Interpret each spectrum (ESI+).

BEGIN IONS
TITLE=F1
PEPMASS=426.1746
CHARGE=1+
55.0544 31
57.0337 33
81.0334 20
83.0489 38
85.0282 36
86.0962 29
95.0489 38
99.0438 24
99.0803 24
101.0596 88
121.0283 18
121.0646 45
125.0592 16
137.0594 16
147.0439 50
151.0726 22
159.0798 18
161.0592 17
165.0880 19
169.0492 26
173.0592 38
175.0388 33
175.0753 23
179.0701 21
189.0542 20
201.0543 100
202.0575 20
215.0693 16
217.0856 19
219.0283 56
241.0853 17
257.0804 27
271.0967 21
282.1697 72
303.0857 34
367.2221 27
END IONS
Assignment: Composition C20H28NO9+; not identified further. Observed at 3.3 min.
Peak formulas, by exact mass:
- 55.0544 C4H7+
- 57.0337 C3H5O+
- 81.0334 C5H5O+
- 83.0489 C5H7O+
- 85.0282 C4H5O2+
- 95.0489 C6H7O+
- 99.0438 C5H7O2+
- 99.0803 C6H11O+
- 101.0596 C5H9O2+
- 121.0283 C7H5O2+
- 121.0646 C8H9O+
- 125.0592 C7H9O2+
- 137.0594 C8H9O2+
- 147.0439 C9H7O2+
- 159.0798 C11H11O+
- 161.0592 C10H9O2+
- 169.0492 C8H9O4+
- 173.0592 C11H9O2+
- 175.0388 C10H7O3+
- 175.0753 C11H11O2+
- 179.0701 C10H11O3+
- 189.0542 C11H9O3+
- 201.0543 C12H9O3+
- 215.0693 C13H11O3+
- 217.0856 C13H13O3+
- 219.0283 C11H7O5+
- 282.1697 C15H24NO4+

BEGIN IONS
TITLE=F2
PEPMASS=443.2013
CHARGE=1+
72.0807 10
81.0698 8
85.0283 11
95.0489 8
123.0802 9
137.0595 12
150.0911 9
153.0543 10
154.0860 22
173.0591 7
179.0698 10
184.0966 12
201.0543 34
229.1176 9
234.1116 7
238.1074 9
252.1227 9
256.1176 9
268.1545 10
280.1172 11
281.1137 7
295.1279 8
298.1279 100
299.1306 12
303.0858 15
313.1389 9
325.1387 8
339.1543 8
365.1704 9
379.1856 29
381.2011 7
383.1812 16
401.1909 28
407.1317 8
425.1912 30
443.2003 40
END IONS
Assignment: Likely formula C20H30N2O9 ([M+H]+, ion C20H31N2O9+). Likely class: Carboxylic acids and derivatives. Observed at 3.3 min.
Peak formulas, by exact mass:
- 72.0807 C4H10N+
- 81.0698 C6H9+
- 85.0283 C4H5O2+
- 95.0489 C6H7O+
- 123.0802 C8H11O+
- 137.0595 C8H9O2+
- 150.0911 C9H12NO+
- 153.0543 C8H9O3+
- 154.0860 C8H12NO2+
- 173.0591 C11H9O2+
- 179.0698 C10H11O3+
- 184.0966 C9H14NO3+
- 201.0543 C12H9O3+
- 229.1176 C10H17N2O4+
- 234.1116 C13H16NO3+
- 238.1074 C12H16NO4+
- 252.1227 C13H18NO4+
- 256.1176 C12H18NO5+
- 268.1545 C14H22NO4+
- 280.1172 C14H18NO5+
- 295.1279 C14H19N2O5+
- 298.1279 C14H20NO6+
- 313.1389 C14H21N2O6+
- 325.1387 C15H21N2O6+
- 339.1543 C16H23N2O6+
- 365.1704 C18H25N2O6+ loss of C2H6O3
- 379.1856 C19H27N2O6+ loss of CH2O2 + H2O
- 381.2011 C19H29N2O6+ loss of CH2O3
- 383.1812 C18H27N2O7+ loss of C2H4O2
- 401.1909 C18H29N2O8+ loss of C2H2O
- 425.1912 C20H29N2O8+ loss of H2O
- 443.2003 C20H31N2O9+ (precursor)

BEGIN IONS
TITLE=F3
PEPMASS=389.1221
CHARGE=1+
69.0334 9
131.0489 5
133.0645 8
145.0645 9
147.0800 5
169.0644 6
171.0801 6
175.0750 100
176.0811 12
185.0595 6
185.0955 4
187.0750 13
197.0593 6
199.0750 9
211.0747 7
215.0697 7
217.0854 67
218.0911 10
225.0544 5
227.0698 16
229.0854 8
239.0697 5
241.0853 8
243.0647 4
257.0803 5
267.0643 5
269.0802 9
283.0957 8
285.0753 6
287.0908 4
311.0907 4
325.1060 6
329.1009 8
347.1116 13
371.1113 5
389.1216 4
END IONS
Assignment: Composition C20H21O8+; not identified further. Observed at 3.4 min.
Peak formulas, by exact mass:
- 69.0334 C4H5O+
- 131.0489 C9H7O+
- 133.0645 C9H9O+
- 145.0645 C10H9O+
- 147.0800 C10H11O+
- 169.0644 C12H9O+
- 171.0801 C12H11O+
- 175.0750 C11H11O2+
- 185.0595 C12H9O2+
- 185.0955 C13H13O+
- 187.0750 C12H11O2+
- 197.0593 C13H9O2+
- 199.0750 C13H11O2+
- 211.0747 C14H11O2+
- 215.0697 C13H11O3+
- 217.0854 C13H13O3+
- 225.0544 C14H9O3+
- 227.0698 C14H11O3+
- 229.0854 C14H13O3+
- 239.0697 C15H11O3+
- 241.0853 C15H13O3+
- 243.0647 C14H11O4+
- 257.0803 C15H13O4+
- 267.0643 C16H11O4+
- 269.0802 C16H13O4+
- 283.0957 C17H15O4+
- 285.0753 C16H13O5+
- 287.0908 C16H15O5+
- 311.0907 C18H15O5+ loss of C2H6O3
- 325.1060 C19H17O5+ loss of CH2O2 + H2O
- 329.1009 C18H17O6+ loss of C2H4O2
- 347.1116 C18H19O7+ loss of C2H2O
- 371.1113 C20H19O7+ loss of H2O
- 389.1216 C20H21O8+ (precursor)

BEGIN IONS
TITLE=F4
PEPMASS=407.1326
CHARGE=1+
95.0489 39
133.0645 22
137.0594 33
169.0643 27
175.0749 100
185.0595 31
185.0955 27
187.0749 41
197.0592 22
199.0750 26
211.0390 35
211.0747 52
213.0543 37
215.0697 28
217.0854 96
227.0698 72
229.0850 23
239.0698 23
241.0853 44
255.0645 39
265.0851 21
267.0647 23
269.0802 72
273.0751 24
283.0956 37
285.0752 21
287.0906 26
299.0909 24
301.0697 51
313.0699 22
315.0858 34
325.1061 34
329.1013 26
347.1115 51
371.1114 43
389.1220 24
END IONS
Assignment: Likely formula C20H22O9 ([M+H]+, ion C20H23O9+). Observed at 3.4 min.
Peak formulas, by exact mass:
- 95.0489 C6H7O+
- 133.0645 C9H9O+
- 137.0594 C8H9O2+
- 169.0643 C12H9O+
- 175.0749 C11H11O2+
- 185.0595 C12H9O2+
- 185.0955 C13H13O+
- 187.0749 C12H11O2+
- 197.0592 C13H9O2+
- 199.0750 C13H11O2+
- 211.0390 C13H7O3+
- 211.0747 C14H11O2+
- 213.0543 C13H9O3+
- 215.0697 C13H11O3+
- 217.0854 C13H13O3+
- 227.0698 C14H11O3+
- 229.0850 C14H13O3+
- 239.0698 C15H11O3+
- 241.0853 C15H13O3+
- 255.0645 C15H11O4+
- 265.0851 C17H13O3+
- 269.0802 C16H13O4+
- 273.0751 C15H13O5+
- 283.0956 C17H15O4+
- 285.0752 C16H13O5+
- 287.0906 C16H15O5+
- 299.0909 C17H15O5+
- 301.0697 C16H13O6+
- 313.0699 C17H13O6+ loss of C3H10O3
- 315.0858 C17H15O6+ loss of C3H8O3
- 325.1061 C19H17O5+ loss of CH6O4
- 329.1013 C18H17O6+ loss of C2H6O3
- 347.1115 C18H19O7+ loss of C2H4O2
- 371.1114 C20H19O7+ loss of 2 H2O
- 389.1220 C20H21O8+ loss of H2O

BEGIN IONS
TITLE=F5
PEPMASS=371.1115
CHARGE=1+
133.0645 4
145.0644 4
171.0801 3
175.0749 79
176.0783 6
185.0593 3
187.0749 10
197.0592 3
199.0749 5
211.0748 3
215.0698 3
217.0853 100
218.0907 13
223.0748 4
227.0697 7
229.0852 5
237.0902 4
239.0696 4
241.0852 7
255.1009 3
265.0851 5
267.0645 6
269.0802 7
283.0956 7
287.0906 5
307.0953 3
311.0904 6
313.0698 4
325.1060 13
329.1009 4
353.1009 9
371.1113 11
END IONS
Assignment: Composition C20H19O7+; not identified further. May be an in-source fragment of F4. Observed at 3.4 min.
Peak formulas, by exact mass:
- 133.0645 C9H9O+
- 145.0644 C10H9O+
- 175.0749 C11H11O2+
- 187.0749 C12H11O2+
- 199.0749 C13H11O2+
- 217.0853 C13H13O3+
- 223.0748 C15H11O2+
- 227.0697 C14H11O3+
- 229.0852 C14H13O3+
- 239.0696 C15H11O3+
- 241.0852 C15H13O3+
- 265.0851 C17H13O3+
- 267.0645 C16H11O4+
- 269.0802 C16H13O4+
- 283.0956 C17H15O4+ loss of C3H4O3
- 287.0906 C16H15O5+ loss of C4H4O2
- 311.0904 C18H15O5+ loss of C2H4O2
- 325.1060 C19H17O5+ loss of CH2O2
- 353.1009 C20H17O6+ loss of H2O
- 371.1113 C20H19O7+ (precursor)

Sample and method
Source: Alternaria
Mass spectrometer: Q Exactive
Study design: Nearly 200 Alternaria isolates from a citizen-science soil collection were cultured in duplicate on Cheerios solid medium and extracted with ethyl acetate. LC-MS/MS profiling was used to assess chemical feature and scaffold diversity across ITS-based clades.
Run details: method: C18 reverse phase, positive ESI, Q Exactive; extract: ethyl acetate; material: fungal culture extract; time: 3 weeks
Dataset: Chemical and Genetic Fungal Diversity
